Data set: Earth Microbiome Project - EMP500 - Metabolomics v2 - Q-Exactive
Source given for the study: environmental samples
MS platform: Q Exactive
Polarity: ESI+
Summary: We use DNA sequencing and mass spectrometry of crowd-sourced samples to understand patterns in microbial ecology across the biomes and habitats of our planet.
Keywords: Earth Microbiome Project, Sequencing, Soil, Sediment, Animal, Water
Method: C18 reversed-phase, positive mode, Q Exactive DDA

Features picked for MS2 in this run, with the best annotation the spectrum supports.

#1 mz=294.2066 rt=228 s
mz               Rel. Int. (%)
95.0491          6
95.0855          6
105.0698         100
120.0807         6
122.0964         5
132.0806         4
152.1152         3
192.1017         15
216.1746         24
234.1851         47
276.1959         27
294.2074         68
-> Composition C17H28NO3+; not identified further. (p = 1.00).
Peaks: 95.0491 C6H7O+ (loss of C11H21NO2); 95.0855 C7H11+ (loss of C10H17NO3); 105.0698 C8H9+ (loss of C9H19NO3); 120.0807 C8H10N+ (loss of C9H18O3); 122.0964 C8H12N+ (loss of C9H16O3); 132.0806 C9H10N+ (loss of C8H18O3); 192.1017 C11H14NO2+ (loss of C6H14O); 216.1746 C15H22N+ (loss of C2H6O3); 234.1851 C15H24NO+ (loss of C2H4O2); 276.1959 C17H26NO2+ (loss of H2O); 294.2074 C17H28NO3+ precursor

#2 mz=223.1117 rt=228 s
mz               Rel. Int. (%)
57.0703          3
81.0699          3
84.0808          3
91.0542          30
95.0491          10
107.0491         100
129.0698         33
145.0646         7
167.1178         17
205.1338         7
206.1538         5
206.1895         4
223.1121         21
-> Composition C16H15O+; not identified further. (p = 1.00).
Peaks: 91.0542 C7H7+ (loss of C9H8O); 95.0491 C6H7O+ (loss of C10H8); 107.0491 C7H7O+ (loss of C9H8); 129.0698 C10H9+ (loss of C6H6O); 145.0646 C10H9O+ (loss of C6H6); 223.1121 C16H15O+ precursor

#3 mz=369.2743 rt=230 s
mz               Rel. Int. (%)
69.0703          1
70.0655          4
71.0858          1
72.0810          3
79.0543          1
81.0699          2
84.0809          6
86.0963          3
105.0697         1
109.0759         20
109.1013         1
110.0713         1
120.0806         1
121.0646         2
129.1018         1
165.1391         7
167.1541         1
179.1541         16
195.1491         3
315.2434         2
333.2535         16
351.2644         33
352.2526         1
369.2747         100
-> Composition C20H37N2O4+; not identified further. (p = 0.98).
Peaks: 70.0655 C4H8N+; 72.0810 C4H10N+; 81.0699 C6H9+; 84.0809 C5H10N+; 86.0963 C5H12N+; 105.0697 C8H9+; 109.0759 C6H9N2+; 121.0646 C8H9O+; 165.1391 C10H17N2+; 167.1541 C10H19N2+; 179.1541 C11H19N2+ (loss of C9H18O4); 195.1491 C11H19N2O+ (loss of C9H18O3); 315.2434 C20H31N2O+ (loss of 3 H2O); 333.2535 C20H33N2O2+ (loss of 2 H2O); 351.2644 C20H35N2O3+ (loss of H2O); 369.2747 C20H37N2O4+ precursor

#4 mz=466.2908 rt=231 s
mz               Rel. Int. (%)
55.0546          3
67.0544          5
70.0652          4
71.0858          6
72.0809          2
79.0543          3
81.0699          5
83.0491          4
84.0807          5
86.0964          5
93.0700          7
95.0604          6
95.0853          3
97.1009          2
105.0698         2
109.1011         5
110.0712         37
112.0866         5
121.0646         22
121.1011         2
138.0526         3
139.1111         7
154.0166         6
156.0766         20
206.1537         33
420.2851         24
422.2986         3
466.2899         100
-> Best ion formula, uncertain: C24H40N3O6+. (p = 0.64).
Peaks: 55.0546 C4H7+; 67.0544 C5H7+; 70.0652 C4H8N+; 71.0858 C5H11+; 72.0809 C4H10N+; 79.0543 C6H7+; 81.0699 C6H9+; 83.0491 C5H7O+; 84.0807 C5H10N+; 86.0964 C5H12N+; 93.0700 C7H9+; 95.0604 C5H7N2+; 95.0853 C7H11+; 97.1009 C7H13+; 105.0698 C8H9+; 109.1011 C8H13+; 110.0712 C5H8N3+; 112.0866 C5H10N3+; 121.0646 C8H9O+; 139.1111 C9H15O+; 156.0766 C6H10N3O2+; 206.1537 C13H20NO+; 420.2851 C23H38N3O4+ (loss of CH2O2); 466.2899 C24H40N3O6+ precursor

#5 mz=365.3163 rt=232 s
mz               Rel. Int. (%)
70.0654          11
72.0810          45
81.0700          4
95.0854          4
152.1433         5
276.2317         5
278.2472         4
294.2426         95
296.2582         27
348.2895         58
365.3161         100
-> Composition C22H41N2O2+; not identified further. (p = 1.00).
Peaks: 70.0654 C4H8N+; 72.0810 C4H10N+; 152.1433 C10H18N+; 276.2317 C18H30NO+ (loss of C4H11NO); 278.2472 C18H32NO+ (loss of C4H9NO); 294.2426 C18H32NO2+ (loss of C4H9N); 296.2582 C18H34NO2+ (loss of C4H7N); 348.2895 C22H38NO2+ (loss of NH3); 365.3161 C22H41N2O2+ precursor

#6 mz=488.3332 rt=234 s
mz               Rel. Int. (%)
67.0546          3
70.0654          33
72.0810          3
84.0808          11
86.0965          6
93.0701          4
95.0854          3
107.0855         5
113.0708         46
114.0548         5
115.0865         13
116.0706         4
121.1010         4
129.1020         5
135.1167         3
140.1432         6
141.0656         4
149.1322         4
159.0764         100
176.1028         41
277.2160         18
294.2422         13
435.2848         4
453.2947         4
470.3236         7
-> Best ion formula, uncertain: C24H46N3O7+. (p = 0.57).
Peaks: 70.0654 C4H8N+; 84.0808 C5H10N+; 86.0965 C5H12N+; 107.0855 C8H11+; 113.0708 C5H9N2O+; 114.0548 C5H8NO2+; 115.0865 C5H11N2O+; 116.0706 C5H10NO2+; 129.1020 C6H13N2O+; 140.1432 C9H18N+; 159.0764 C6H11N2O3+; 176.1028 C6H14N3O3+; 277.2160 C18H29O2+; 294.2422 C18H32NO2+ (loss of C6H14N2O5); 435.2848 C24H39N2O5+ (loss of 2 H2O + NH3); 470.3236 C24H44N3O6+ (loss of H2O)

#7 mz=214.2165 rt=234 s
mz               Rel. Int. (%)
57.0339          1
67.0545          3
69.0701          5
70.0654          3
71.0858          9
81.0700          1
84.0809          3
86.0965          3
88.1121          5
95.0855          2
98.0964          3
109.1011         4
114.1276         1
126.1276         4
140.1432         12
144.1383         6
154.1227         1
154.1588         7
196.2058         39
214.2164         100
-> Likely formula C13H27NO ([M+H]+, ion C13H28NO+). (p = 0.96).
Peaks: 67.0545 C5H7+ (loss of C8H21NO); 69.0701 C5H9+ (loss of C8H19NO); 70.0654 C4H8N+ (loss of C9H20O); 71.0858 C5H11+ (loss of C8H17NO); 84.0809 C5H10N+ (loss of C8H18O); 86.0965 C5H12N+ (loss of C8H16O); 88.1121 C5H14N+ (loss of C8H14O); 98.0964 C6H12N+ (loss of C7H16O); 109.1011 C8H13+ (loss of C5H15NO); 126.1276 C8H16N+ (loss of C5H12O); 140.1432 C9H18N+ (loss of C4H10O); 144.1383 C8H18NO+ (loss of C5H10); 154.1588 C10H20N+ (loss of C3H8O); 196.2058 C13H26N+ (loss of H2O); 214.2164 C13H28NO+ precursor

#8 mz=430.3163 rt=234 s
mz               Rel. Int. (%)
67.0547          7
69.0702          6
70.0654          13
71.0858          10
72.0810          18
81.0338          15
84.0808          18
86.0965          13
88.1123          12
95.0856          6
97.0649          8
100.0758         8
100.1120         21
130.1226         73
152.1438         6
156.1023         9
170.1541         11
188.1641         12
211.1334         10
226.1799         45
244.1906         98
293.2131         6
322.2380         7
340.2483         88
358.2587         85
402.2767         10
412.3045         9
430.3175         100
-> Best ion formula, uncertain: C23H44NO6+. (p = 0.74).
Peaks: 67.0547 C5H7+; 69.0702 C5H9+; 70.0654 C4H8N+; 71.0858 C5H11+; 72.0810 C4H10N+; 81.0338 C5H5O+; 84.0808 C5H10N+; 86.0965 C5H12N+; 88.1123 C5H14N+; 95.0856 C7H11+; 97.0649 C6H9O+; 100.0758 C5H10NO+; 100.1120 C6H14N+; 130.1226 C7H16NO+; 152.1438 C10H18N+; 156.1023 C8H14NO2+; 170.1541 C10H20NO+; 188.1641 C10H22NO2+; 211.1334 C12H19O3+; 226.1799 C13H24NO2+; 244.1906 C13H26NO3+ (loss of C10H18O3); 340.2483 C19H34NO4+ (loss of C4H10O2); 358.2587 C19H36NO5+ (loss of C4H8O); 412.3045 C23H42NO5+ (loss of H2O); 430.3175 C23H44NO6+ precursor

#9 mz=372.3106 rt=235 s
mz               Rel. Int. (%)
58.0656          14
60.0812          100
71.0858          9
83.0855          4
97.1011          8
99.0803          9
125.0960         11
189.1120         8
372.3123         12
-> Composition C21H42NO4+; not identified further. (p = 0.99).
Peaks: 58.0656 C3H8N+; 60.0812 C3H10N+; 71.0858 C5H11+; 97.1011 C7H13+; 99.0803 C6H11O+; 125.0960 C8H13O+; 189.1120 C9H17O4+ (loss of C12H25N); 372.3123 C21H42NO4+ precursor

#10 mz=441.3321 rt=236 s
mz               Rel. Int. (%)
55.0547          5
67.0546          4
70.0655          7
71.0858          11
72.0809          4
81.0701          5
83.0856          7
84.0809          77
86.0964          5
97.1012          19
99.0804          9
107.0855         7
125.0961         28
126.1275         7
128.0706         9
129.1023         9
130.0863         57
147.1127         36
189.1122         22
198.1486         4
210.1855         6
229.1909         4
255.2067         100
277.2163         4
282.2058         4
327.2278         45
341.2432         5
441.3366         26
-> Likely formula C24H44N2O5 ([M+H]+, ion C24H45N2O5+). (p = 0.90).
Peaks: 55.0547 C4H7+; 67.0546 C5H7+; 70.0655 C4H8N+; 71.0858 C5H11+; 81.0701 C6H9+; 83.0856 C6H11+; 84.0809 C5H10N+; 86.0964 C5H12N+; 97.1012 C7H13+; 99.0804 C6H11O+; 107.0855 C8H11+; 125.0961 C8H13O+; 126.1275 C8H16N+; 128.0706 C6H10NO2+; 129.1023 C6H13N2O+; 130.0863 C6H12NO2+; 147.1127 C6H15N2O2+; 189.1122 C9H17O4+; 198.1486 C11H20NO2+; 210.1855 C13H24NO+; 229.1909 C12H25N2O2+; 255.2067 C14H27N2O2+ (loss of C10H18O3); 282.2058 C16H28NO3+ (loss of C8H17NO2); 327.2278 C17H31N2O4+ (loss of C7H14O); 341.2432 C18H33N2O4+ (loss of C6H12O); 441.3366 C24H45N2O5+ precursor

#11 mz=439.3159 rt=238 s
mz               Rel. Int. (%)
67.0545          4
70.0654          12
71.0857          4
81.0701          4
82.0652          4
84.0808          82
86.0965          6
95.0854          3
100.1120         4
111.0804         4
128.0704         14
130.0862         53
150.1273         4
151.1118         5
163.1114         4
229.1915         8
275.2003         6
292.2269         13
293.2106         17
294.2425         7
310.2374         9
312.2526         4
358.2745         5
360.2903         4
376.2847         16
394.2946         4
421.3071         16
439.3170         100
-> Composition C24H43N2O5+; not identified further. (p = 0.99).
Peaks: 67.0545 C5H7+; 70.0654 C4H8N+; 71.0857 C5H11+; 81.0701 C6H9+; 82.0652 C5H8N+; 84.0808 C5H10N+; 86.0965 C5H12N+; 95.0854 C7H11+; 100.1120 C6H14N+; 111.0804 C7H11O+; 128.0704 C6H10NO2+; 130.0862 C6H12NO2+; 150.1273 C10H16N+; 151.1118 C10H15O+; 163.1114 C11H15O+; 229.1915 C12H25N2O2+; 275.2003 C18H27O2+ (loss of C6H16N2O3); 292.2269 C18H30NO2+ (loss of C6H13NO3); 293.2106 C18H29O3+ (loss of C6H14N2O2); 294.2425 C18H32NO2+ (loss of C6H11NO3); 310.2374 C18H32NO3+ (loss of C6H11NO2); 312.2526 C18H34NO3+ (loss of C6H9NO2); 358.2745 C23H36NO2+ (loss of CH7NO3); 360.2903 C23H38NO2+ (loss of CH5NO3); 376.2847 C23H38NO3+ (loss of CH5NO2); 394.2946 C23H40NO4+ (loss of CH3NO); 421.3071 C24H41N2O4+ (loss of H2O); 439.3170 C24H43N2O5+ precursor

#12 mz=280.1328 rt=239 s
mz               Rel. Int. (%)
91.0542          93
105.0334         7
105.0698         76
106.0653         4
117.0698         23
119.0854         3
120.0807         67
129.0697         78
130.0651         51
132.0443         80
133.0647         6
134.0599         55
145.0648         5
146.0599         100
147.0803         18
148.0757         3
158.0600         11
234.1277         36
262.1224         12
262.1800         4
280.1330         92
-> Composition C18H18NO2+; not identified further. (p = 0.99).
Peaks: 91.0542 C7H7+ (loss of C11H11NO2); 105.0334 C7H5O+ (loss of C11H13NO); 105.0698 C8H9+ (loss of C10H9NO2); 106.0653 C7H8N+ (loss of C11H10O2); 117.0698 C9H9+ (loss of C9H9NO2); 120.0807 C8H10N+ (loss of C10H8O2); 129.0697 C10H9+ (loss of C8H9NO2); 130.0651 C9H8N+ (loss of C9H10O2); 132.0443 C8H6NO+ (loss of C10H12O); 133.0647 C9H9O+ (loss of C9H9NO); 134.0599 C8H8NO+ (loss of C10H10O); 145.0648 C10H9O+ (loss of C8H9NO); 146.0599 C9H8NO+ (loss of C9H10O); 147.0803 C10H11O+ (loss of C8H7NO); 158.0600 C10H8NO+ (loss of C8H10O); 234.1277 C17H16N+ (loss of CH2O2); 262.1224 C18H16NO+ (loss of H2O); 280.1330 C18H18NO2+ precursor

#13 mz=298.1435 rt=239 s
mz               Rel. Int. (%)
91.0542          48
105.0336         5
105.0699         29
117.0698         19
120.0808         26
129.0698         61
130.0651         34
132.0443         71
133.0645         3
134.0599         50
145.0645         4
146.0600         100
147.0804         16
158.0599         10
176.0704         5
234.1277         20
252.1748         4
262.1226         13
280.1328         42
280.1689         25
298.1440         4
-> Likely formula C18H19NO3 ([M+H]+, ion C18H20NO3+). (p = 0.92).
Peaks: 91.0542 C7H7+; 105.0336 C7H5O+ (loss of C11H15NO2); 105.0699 C8H9+ (loss of C10H11NO3); 117.0698 C9H9+ (loss of C9H11NO3); 120.0808 C8H10N+ (loss of C10H10O3); 129.0698 C10H9+ (loss of C8H11NO3); 130.0651 C9H8N+ (loss of C9H12O3); 132.0443 C8H6NO+ (loss of C10H14O2); 134.0599 C8H8NO+ (loss of C10H12O2); 146.0600 C9H8NO+ (loss of C9H12O2); 147.0804 C10H11O+ (loss of C8H9NO2); 158.0599 C10H8NO+ (loss of C8H12O2); 176.0704 C10H10NO2+ (loss of C8H10O); 234.1277 C17H16N+ (loss of CH2O2 + H2O); 262.1226 C18H16NO+ (loss of 2 H2O); 280.1328 C18H18NO2+ (loss of H2O); 298.1440 C18H20NO3+ precursor

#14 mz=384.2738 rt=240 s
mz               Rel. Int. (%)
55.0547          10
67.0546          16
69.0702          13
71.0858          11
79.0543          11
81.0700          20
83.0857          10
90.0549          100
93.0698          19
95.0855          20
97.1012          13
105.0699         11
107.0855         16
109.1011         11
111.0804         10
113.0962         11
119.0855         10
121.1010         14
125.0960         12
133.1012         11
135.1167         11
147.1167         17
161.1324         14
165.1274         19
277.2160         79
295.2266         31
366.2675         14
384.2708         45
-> Likely formula C21H37NO5 ([M+H]+, ion C21H38NO5+). (p = 0.78).
Peaks: 55.0547 C4H7+; 67.0546 C5H7+; 69.0702 C5H9+; 71.0858 C5H11+; 79.0543 C6H7+; 81.0700 C6H9+; 83.0857 C6H11+; 90.0549 C3H8NO2+; 93.0698 C7H9+; 95.0855 C7H11+; 97.1012 C7H13+; 105.0699 C8H9+; 107.0855 C8H11+; 109.1011 C8H13+; 111.0804 C7H11O+; 113.0962 C7H13O+; 119.0855 C9H11+; 125.0960 C8H13O+; 133.1012 C10H13+; 135.1167 C10H15+; 147.1167 C11H15+; 161.1324 C12H17+; 165.1274 C11H17O+; 277.2160 C18H29O2+ (loss of C3H9NO3); 295.2266 C18H31O3+ (loss of C3H7NO2); 384.2708 C21H38NO5+ precursor

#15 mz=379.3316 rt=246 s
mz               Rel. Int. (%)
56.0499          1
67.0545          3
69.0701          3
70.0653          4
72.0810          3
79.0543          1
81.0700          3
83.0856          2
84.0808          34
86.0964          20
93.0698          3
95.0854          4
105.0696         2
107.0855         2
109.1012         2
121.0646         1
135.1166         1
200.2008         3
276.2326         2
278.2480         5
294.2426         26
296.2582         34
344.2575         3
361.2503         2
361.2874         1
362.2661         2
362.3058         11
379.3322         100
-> Composition C23H43N2O2+; not identified further. (p = 0.97).
Peaks: 67.0545 C5H7+; 69.0701 C5H9+; 70.0653 C4H8N+; 72.0810 C4H10N+; 79.0543 C6H7+; 81.0700 C6H9+; 83.0856 C6H11+; 84.0808 C5H10N+; 86.0964 C5H12N+; 93.0698 C7H9+; 95.0854 C7H11+; 105.0696 C8H9+; 107.0855 C8H11+; 109.1012 C8H13+; 121.0646 C8H9O+; 135.1166 C10H15+; 200.2008 C12H26NO+ (loss of C11H17NO); 276.2326 C18H30NO+ (loss of C5H13NO); 278.2480 C18H32NO+ (loss of C5H11NO); 294.2426 C18H32NO2+ (loss of C5H11N); 296.2582 C18H34NO2+ (loss of C5H9N); 362.3058 C23H40NO2+ (loss of NH3); 379.3322 C23H43N2O2+ precursor

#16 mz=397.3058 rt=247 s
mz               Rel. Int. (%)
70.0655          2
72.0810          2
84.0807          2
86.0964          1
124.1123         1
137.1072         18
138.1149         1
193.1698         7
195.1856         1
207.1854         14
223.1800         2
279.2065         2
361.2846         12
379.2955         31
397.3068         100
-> Composition C22H41N2O4+; not identified further. (p = 0.98).
Peaks: 70.0655 C4H8N+; 72.0810 C4H10N+; 84.0807 C5H10N+; 86.0964 C5H12N+; 137.1072 C8H13N2+; 193.1698 C12H21N2+; 207.1854 C13H23N2+ (loss of C9H18O4); 223.1800 C13H23N2O+ (loss of C9H18O3); 279.2065 C16H27N2O2+ (loss of C6H14O2); 361.2846 C22H37N2O2+ (loss of 2 H2O); 379.2955 C22H39N2O3+ (loss of H2O); 397.3068 C22H41N2O4+ precursor

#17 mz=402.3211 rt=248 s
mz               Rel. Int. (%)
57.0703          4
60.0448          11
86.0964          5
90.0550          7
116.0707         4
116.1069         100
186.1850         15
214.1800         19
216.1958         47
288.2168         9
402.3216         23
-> C22H44NO5+ fits the precursor and fragments; [M+H]+ of C22H43NO5. Structure not assigned.
Peaks: 57.0703 C4H9+; 60.0448 C2H6NO+; 86.0964 C5H12N+; 90.0550 C3H8NO2+; 116.0707 C5H10NO2+; 116.1069 C6H14NO+; 186.1850 C11H24NO+; 214.1800 C12H24NO2+ (loss of C10H20O3); 216.1958 C12H26NO2+ (loss of C10H18O3); 288.2168 C15H30NO4+ (loss of C7H14O); 402.3216 C22H44NO5+ precursor

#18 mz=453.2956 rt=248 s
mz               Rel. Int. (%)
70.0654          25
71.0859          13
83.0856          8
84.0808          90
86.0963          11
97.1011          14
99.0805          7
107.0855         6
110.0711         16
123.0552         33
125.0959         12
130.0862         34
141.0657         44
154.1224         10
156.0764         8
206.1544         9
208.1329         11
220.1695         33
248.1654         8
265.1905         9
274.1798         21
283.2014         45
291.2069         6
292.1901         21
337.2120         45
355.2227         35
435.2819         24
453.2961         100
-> Composition C24H41N2O6+; not identified further. (p = 0.98).
Peaks: 70.0654 C4H8N+; 71.0859 C5H11+; 83.0856 C6H11+; 84.0808 C5H10N+; 86.0963 C5H12N+; 97.1011 C7H13+; 99.0805 C6H11O+; 107.0855 C8H11+; 123.0552 C6H7N2O+; 125.0959 C8H13O+; 130.0862 C6H12NO2+; 141.0657 C6H9N2O2+; 154.1224 C9H16NO+; 206.1544 C13H20NO+; 208.1329 C12H18NO2+; 220.1695 C14H22NO+; 265.1905 C15H25N2O2+ (loss of C9H16O4); 274.1798 C17H24NO2+ (loss of C7H17NO4); 283.2014 C15H27N2O3+ (loss of C9H14O3); 291.2069 C17H27N2O2+ (loss of C7H14O4); 292.1901 C17H26NO3+ (loss of C7H15NO3); 337.2120 C18H29N2O4+ (loss of C6H12O2); 355.2227 C18H31N2O5+ (loss of C6H10O); 453.2961 C24H41N2O6+ precursor

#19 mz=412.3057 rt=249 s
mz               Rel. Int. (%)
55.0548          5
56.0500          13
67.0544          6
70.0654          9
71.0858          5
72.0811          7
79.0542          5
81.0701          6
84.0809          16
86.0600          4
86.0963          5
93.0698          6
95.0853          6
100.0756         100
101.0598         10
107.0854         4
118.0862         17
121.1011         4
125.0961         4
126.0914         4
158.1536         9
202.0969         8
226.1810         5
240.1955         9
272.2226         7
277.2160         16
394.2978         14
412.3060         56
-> Likely formula C23H41NO5 ([M+H]+, ion C23H42NO5+). Likely class: Carboxylic acids and derivatives. (p = 0.83).
Peaks: 55.0548 C4H7+; 56.0500 C3H6N+; 67.0544 C5H7+; 70.0654 C4H8N+; 71.0858 C5H11+; 72.0811 C4H10N+; 79.0542 C6H7+; 81.0701 C6H9+; 84.0809 C5H10N+; 86.0600 C4H8NO+; 86.0963 C5H12N+; 93.0698 C7H9+; 95.0853 C7H11+; 100.0756 C5H10NO+; 101.0598 C5H9O2+; 118.0862 C5H12NO2+; 126.0914 C7H12NO+; 158.1536 C9H20NO+; 226.1810 C13H24NO2+ (loss of C10H18O3); 240.1955 C14H26NO2+ (loss of C9H16O3); 272.2226 C15H30NO3+ (loss of C8H12O2); 277.2160 C18H29O2+ (loss of C5H13NO3); 412.3060 C23H42NO5+ precursor

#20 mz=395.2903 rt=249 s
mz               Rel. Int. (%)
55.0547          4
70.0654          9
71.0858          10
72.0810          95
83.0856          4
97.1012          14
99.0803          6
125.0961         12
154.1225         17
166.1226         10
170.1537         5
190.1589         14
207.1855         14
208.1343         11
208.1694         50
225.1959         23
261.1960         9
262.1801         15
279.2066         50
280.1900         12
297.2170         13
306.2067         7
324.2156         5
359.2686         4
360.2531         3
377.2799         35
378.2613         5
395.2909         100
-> Composition C22H39N2O4+; not identified further. (p = 0.96).
Peaks: 55.0547 C4H7+; 70.0654 C4H8N+; 71.0858 C5H11+; 72.0810 C4H10N+; 83.0856 C6H11+; 97.1012 C7H13+; 99.0803 C6H11O+; 125.0961 C8H13O+; 154.1225 C9H16NO+; 166.1226 C10H16NO+; 170.1537 C10H20NO+; 190.1589 C13H20N+; 207.1855 C13H23N2+ (loss of C9H16O4); 208.1694 C13H22NO+ (loss of C9H17NO3); 225.1959 C13H25N2O+ (loss of C9H14O3); 261.1960 C16H25N2O+ (loss of C6H14O3); 262.1801 C16H24NO2+ (loss of C6H15NO2); 279.2066 C16H27N2O2+ (loss of C6H12O2); 280.1900 C16H26NO3+ (loss of C6H13NO); 297.2170 C16H29N2O3+ (loss of C6H10O); 306.2067 C18H28NO3+ (loss of C4H11NO); 359.2686 C22H35N2O2+ (loss of 2 H2O); 377.2799 C22H37N2O3+ (loss of H2O); 395.2909 C22H39N2O4+ precursor

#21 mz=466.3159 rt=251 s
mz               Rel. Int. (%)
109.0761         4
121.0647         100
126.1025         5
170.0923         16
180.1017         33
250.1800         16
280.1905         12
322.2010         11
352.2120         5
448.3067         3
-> Best ion formula, uncertain: C26H44NO6+. (p = 0.51).
Peaks: 121.0647 C8H9O+; 180.1017 C10H14NO2+; 250.1800 C15H24NO2+; 280.1905 C16H26NO3+ (loss of C10H18O3); 322.2010 C18H28NO4+ (loss of C8H16O2); 352.2120 C19H30NO5+ (loss of C7H14O)

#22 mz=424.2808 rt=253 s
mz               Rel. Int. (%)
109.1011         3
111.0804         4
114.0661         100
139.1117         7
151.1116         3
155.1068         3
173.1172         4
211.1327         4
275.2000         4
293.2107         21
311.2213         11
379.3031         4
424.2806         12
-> Ion C22H38N3O5+; neutral C22H37N3O5, RDBE 6; structure open.
Peaks: 111.0804 C7H11O+; 114.0661 C4H8N3O+; 139.1117 C9H15O+; 211.1327 C12H19O3+; 293.2107 C18H29O3+ (loss of C4H9N3O2); 311.2213 C18H31O4+ (loss of C4H7N3O); 424.2806 C22H38N3O5+ precursor
